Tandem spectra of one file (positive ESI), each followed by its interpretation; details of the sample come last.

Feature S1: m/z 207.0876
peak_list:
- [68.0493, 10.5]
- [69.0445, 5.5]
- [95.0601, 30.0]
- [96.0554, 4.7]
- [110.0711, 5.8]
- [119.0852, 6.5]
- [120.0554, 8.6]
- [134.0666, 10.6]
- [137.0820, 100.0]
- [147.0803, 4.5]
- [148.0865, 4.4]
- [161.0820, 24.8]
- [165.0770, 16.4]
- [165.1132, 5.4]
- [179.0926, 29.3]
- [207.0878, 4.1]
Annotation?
Composition C9H11N4O2+; not identified further. Confidence 0.99. Eluted at 13.4 min.
Peak formulas, by exact mass: 68.0493: C4H6N+; 69.0445: C3H5N2+; 95.0601: C5H7N2+; 96.0554: C4H6N3+; 110.0711: C5H8N3+ (loss of C4H3NO2); 120.0554: C6H6N3+ (loss of C3H5NO2); 137.0820: C6H9N4+ (loss of C3H2O2); 148.0865: C8H10N3+ (loss of CHNO2); 161.0820: C8H9N4+ (loss of CH2O2); 165.0770: C7H9N4O+ (loss of C2H2O); 179.0926: C8H11N4O+ (loss of CO); 207.0878: C9H11N4O2+ (precursor)

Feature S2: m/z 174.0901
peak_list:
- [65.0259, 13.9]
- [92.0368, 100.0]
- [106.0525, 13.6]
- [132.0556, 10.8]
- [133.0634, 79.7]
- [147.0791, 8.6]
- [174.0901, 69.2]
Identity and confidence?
Unknown. Eluted at 13.4 min.

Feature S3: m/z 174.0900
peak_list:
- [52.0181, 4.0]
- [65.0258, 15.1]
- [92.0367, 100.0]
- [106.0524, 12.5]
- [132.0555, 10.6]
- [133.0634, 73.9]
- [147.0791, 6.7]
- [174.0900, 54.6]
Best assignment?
Unassigned. Eluted at 13.5 min.

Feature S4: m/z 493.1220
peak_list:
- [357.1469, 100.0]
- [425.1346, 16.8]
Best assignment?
Unassigned. Eluted at 13.5 min.

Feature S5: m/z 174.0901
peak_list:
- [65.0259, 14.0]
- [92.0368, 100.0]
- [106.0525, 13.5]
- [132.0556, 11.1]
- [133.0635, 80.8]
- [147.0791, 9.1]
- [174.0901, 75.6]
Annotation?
Not annotated. Eluted at 13.6 min.

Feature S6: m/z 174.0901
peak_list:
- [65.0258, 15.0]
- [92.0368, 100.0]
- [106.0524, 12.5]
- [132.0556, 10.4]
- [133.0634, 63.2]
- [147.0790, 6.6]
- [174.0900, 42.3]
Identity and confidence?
Unassigned. Eluted at 13.7 min.

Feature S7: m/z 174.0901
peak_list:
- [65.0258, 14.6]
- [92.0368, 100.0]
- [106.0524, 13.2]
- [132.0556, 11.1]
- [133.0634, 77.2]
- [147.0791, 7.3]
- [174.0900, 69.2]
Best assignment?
Unassigned. Eluted at 13.8 min.

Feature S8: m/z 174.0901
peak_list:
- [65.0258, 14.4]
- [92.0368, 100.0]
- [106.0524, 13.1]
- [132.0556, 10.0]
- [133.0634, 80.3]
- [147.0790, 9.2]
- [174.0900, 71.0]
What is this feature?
Unassigned. Eluted at 13.9 min.

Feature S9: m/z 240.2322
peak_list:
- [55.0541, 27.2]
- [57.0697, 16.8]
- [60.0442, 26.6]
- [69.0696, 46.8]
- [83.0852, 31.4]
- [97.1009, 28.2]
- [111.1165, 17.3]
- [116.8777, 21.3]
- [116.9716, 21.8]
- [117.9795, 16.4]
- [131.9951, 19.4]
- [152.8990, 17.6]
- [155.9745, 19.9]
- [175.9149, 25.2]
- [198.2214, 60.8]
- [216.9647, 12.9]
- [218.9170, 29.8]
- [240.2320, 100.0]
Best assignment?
Composition C15H30NO+; not identified further. Confidence 0.98. Eluted at 14.0 min.
Peak formulas, by exact mass: 55.0541: C4H7+; 57.0697: C4H9+; 60.0442: C2H6NO+; 69.0696: C5H9+; 83.0852: C6H11+; 97.1009: C7H13+; 111.1165: C8H15+; 198.2214: C13H28N+ (loss of C2H2O); 240.2320: C15H30NO+ (precursor)

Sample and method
Instrument: Orbitrap Fusion Lumos
Preparation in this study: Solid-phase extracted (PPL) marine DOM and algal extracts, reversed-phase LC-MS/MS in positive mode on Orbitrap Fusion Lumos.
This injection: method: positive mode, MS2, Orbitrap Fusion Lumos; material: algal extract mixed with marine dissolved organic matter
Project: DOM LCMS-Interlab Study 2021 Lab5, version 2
